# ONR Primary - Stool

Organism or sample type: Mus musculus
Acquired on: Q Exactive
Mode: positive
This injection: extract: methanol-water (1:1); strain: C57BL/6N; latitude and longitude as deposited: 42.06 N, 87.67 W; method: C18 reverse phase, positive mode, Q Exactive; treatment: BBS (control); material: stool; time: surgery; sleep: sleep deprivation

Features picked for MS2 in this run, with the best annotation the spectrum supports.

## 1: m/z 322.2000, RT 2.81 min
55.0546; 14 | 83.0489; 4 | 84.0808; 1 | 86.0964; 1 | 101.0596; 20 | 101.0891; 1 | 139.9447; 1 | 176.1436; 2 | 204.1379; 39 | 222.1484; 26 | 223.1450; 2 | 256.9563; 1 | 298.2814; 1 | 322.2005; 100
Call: Peaks explained: 222.1484 C13H20NO2+, 204.1379 C13H18NO+, 101.0596 C5H9O2+. Ion formula C18H28NO4+; adduct and structure open.

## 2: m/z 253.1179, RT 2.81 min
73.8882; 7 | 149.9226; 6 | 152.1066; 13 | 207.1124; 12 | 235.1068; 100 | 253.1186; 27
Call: Assigned ions: 235.1068 C12H15N2O3+, 207.1124 C11H15N2O2+, 152.1066 C9H14NO+. Likely formula C12H16N2O4 ([M+H]+, ion C12H17N2O4+).
Possible structures for C12H16N2O4 [M+H]+ (probability): 3-ethyl-2,5-pyrazinedipropanoic acid, CCc1nc(CCC(=O)O)cnc1CCC(=O)O, p=35%; none of these, p=65%

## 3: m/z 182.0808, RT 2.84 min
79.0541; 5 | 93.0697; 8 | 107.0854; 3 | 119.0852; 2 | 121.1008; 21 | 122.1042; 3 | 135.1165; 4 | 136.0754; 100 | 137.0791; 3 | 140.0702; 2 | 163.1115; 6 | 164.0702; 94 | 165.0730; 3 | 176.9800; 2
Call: Main product ions: 164.0702 C9H10NO2+, 136.0754 C8H10NO+, 93.0697 C7H9+, 79.0541 C6H7+. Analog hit: 3,4-dihydroxyphenylglycol | OCC(O)c1ccc(O)c(O)c1 | [M+H-H2O]+ | delta +29.0265 | +CH3N. That gives C9H12NO3+. The link is tentative.

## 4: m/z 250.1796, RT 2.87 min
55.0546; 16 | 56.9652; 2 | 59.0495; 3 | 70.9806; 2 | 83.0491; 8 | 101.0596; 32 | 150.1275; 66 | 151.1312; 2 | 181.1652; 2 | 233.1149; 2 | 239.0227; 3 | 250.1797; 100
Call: Fragment formulas: 150.1275 C10H16N+, 101.0596 C5H9O2+, 83.0491 C5H7O+, 55.0546 C4H7+. Ion formula C15H24NO2+; adduct and structure open.

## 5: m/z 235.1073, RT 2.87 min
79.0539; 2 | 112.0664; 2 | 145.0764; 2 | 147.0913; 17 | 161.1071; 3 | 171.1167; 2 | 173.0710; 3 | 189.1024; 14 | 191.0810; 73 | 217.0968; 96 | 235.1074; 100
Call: Fragments: 217.0968 C12H13N2O2+, 191.0810 C10H11N2O2+, 147.0913 C9H11N2+. Ion formula C12H15N2O3+; adduct and structure open.

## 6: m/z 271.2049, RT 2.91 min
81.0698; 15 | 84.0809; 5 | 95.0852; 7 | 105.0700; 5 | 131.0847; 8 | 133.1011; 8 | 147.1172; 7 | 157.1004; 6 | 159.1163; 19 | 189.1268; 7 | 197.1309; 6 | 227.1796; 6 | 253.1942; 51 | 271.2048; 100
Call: Peaks explained: 253.1942 C19H25+, 159.1163 C12H15+, 133.1011 C10H13+, 131.0847 C10H11+, 95.0852 C7H11+, 81.0698 C6H9+. The ion is best explained as C19H27O+.

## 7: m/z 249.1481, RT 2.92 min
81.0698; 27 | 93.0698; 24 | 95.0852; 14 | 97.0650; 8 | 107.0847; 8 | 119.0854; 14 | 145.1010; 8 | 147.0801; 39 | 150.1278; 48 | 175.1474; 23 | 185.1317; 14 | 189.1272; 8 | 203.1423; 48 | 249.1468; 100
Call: Peaks explained: 203.1423 C14H19O+, 147.0801 C10H11O+, 93.0698 C7H9+, 81.0698 C6H9+. Ion formula C15H21O3+; adduct and structure open.

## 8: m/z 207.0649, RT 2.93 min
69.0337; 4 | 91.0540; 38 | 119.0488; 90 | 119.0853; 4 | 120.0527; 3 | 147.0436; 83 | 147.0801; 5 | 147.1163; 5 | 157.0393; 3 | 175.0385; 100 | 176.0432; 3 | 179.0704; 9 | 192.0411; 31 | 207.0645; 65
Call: Assigned ions: 175.0385 C10H7O3+, 119.0488 C8H7O+. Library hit: Sinapic acid; C11H12O5; [M+H-H2O]+; COc1cc(C=CC(=O)O)cc(OC)c1O.

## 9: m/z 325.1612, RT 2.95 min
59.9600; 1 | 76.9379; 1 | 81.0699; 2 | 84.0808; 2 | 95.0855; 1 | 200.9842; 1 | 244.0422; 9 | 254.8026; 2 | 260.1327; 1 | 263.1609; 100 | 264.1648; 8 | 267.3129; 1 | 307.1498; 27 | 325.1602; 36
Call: Fragment formulas: 307.1498 C15H24NaO5+, 263.1609 C14H24NaO3+. Likely formula C15H26O6 ([M+Na]+, ion C15H26NaO6+).

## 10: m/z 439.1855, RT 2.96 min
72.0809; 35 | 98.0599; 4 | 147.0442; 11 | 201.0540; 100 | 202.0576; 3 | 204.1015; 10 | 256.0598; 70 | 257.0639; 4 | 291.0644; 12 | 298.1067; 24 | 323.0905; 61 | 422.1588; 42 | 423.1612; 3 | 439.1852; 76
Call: Peaks explained: 422.1588 C24H24NO6+, 323.0905 C19H15O5+, 298.1067 C17H16NO4+, 256.0598 C14H10NO4+, 201.0540 C12H9O3+, 72.0809 C4H10N+. Tentative composition C24H27N2O6+.

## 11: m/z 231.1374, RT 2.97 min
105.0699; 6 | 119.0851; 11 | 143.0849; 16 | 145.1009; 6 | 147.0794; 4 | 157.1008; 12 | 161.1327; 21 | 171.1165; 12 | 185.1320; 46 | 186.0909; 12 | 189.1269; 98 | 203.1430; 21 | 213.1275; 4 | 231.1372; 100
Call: Peaks explained: 189.1269 C13H17O+, 185.1320 C14H17+. Ion formula C15H19O2+; adduct and structure open.

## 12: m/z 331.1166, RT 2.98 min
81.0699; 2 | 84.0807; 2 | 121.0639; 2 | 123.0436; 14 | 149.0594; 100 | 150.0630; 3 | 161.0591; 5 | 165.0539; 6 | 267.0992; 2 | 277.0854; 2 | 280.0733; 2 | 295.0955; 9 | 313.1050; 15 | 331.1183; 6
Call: Fragments: 295.0955 C18H15O4+, 165.0539 C9H9O3+, 149.0594 C9H9O2+, 123.0436 C7H7O2+. Likely formula C18H18O6 ([M+H]+, ion C18H19O6+). Class: Furanoid lignans.
Possible structures for C18H18O6 [M+H]+ (probability): 3,4-bis[(3,4-dihydroxyphenyl)methyl]oxolan-2-one, O=C1OCC(Cc2ccc(O)c(O)c2)C1Cc1ccc(O)c(O)c1, p=13%; O=C1OCC(Cc2cc(O)cc(O)c2)C1Cc1cc(O)cc(O)c1 (in silico), p=6%; none of these, p=81%

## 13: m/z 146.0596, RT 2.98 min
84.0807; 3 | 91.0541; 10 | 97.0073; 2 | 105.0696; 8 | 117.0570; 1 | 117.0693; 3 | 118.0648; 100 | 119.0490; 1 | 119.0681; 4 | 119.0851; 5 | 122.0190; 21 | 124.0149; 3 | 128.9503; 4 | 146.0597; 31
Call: Fragment formulas: 118.0648 C8H8N+, 91.0541 C7H7+. Ion formula C9H8NO+; adduct and structure open.

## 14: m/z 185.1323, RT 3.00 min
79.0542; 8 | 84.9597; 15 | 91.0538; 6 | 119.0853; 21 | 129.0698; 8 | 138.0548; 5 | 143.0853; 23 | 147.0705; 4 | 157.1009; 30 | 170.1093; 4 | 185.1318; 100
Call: Main product ions: 157.1009 C12H13+, 143.0853 C11H11+, 129.0698 C10H9+, 119.0853 C9H11+. Ion formula C14H17+; adduct and structure open. May be an in-source fragment of 11.

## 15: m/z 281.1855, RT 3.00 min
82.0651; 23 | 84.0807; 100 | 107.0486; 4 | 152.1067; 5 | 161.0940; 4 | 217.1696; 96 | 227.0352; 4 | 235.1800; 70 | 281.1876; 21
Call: Main product ions: 235.1800 C14H23N2O+, 217.1696 C14H21N2+, 152.1067 C9H14NO+, 84.0807 C5H10N+, 82.0651 C5H8N+. Tentative composition C15H25N2O3+.

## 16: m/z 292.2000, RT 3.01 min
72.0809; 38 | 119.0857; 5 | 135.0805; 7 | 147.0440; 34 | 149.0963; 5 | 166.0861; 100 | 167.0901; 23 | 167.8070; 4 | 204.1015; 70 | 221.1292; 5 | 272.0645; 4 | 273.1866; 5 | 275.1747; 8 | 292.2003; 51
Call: Fragments: 204.1015 C12H14NO2+, 166.0861 C9H12NO2+. Ion formula C16H26N3O2+; adduct and structure open.
Possible structures for C16H25N3O2 [M+H]+ (probability): NCCCCNCCCNC(=O)C=Cc1ccc(O)cc1 (in silico), p=13%; p-Coumaroyl spermidine, NCCCNCCCCNC(=O)C=Cc1ccc(O)cc1, p=7%; none of these, p=80%

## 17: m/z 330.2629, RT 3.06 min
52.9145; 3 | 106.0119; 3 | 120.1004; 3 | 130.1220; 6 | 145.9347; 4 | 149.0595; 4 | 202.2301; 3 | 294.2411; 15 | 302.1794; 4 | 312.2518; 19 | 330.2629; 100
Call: Ion formula C18H36NO4+; adduct and structure open.

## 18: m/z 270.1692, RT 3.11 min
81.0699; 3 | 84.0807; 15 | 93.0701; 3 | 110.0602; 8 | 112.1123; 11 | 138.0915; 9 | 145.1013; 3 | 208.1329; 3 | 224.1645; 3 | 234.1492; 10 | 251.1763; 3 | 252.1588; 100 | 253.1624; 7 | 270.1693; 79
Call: Main product ions: 252.1588 C14H22NO3+, 112.1123 C7H14N+, 84.0807 C5H10N+. Ion formula C14H24NO4+; adduct and structure open.
Possible structures for C14H23NO4 [M+H]+ (probability): O=C(O)CCCCCCCC(=O)C=CC=NCCO, p=14%; CCCCCCCC(O)=C1C(=O)C(CCO)N=C1O (in silico), p=3%; none of these, p=83%

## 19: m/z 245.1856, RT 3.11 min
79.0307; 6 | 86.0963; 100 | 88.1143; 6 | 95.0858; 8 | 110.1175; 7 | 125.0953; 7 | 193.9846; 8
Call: Assigned ions: 125.0953 C8H13O+, 95.0858 C7H11+, 86.0963 C5H12N+. Likely formula C12H24N2O3 ([M+H]+, ion C12H25N2O3+).
Possible structures for C12H24N2O3 [M+H]+ (probability): Leucylleucine, CC(C)CC(N)C(=O)NC(CC(C)C)C(=O)O, p=30%; H-Leu-Ile-OH, CCC(C)C(NC(=O)C(N)CC(C)C)C(=O)O, p=5%; H-Ile-Leu-OH, CCC(C)C(N)C(=O)NC(CC(C)C)C(=O)O, p=5%; none of these, p=60%

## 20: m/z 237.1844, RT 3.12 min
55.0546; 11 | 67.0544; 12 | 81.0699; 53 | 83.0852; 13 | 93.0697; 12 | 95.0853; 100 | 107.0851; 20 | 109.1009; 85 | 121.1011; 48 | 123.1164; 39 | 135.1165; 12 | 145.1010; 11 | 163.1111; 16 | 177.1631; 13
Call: Assigned ions: 123.1164 C9H15+, 121.1011 C9H13+, 109.1009 C8H13+, 107.0851 C8H11+, 95.0853 C7H11+, 81.0699 C6H9+. Likely formula C15H24O2 ([M+H]+, ion C15H25O2+).
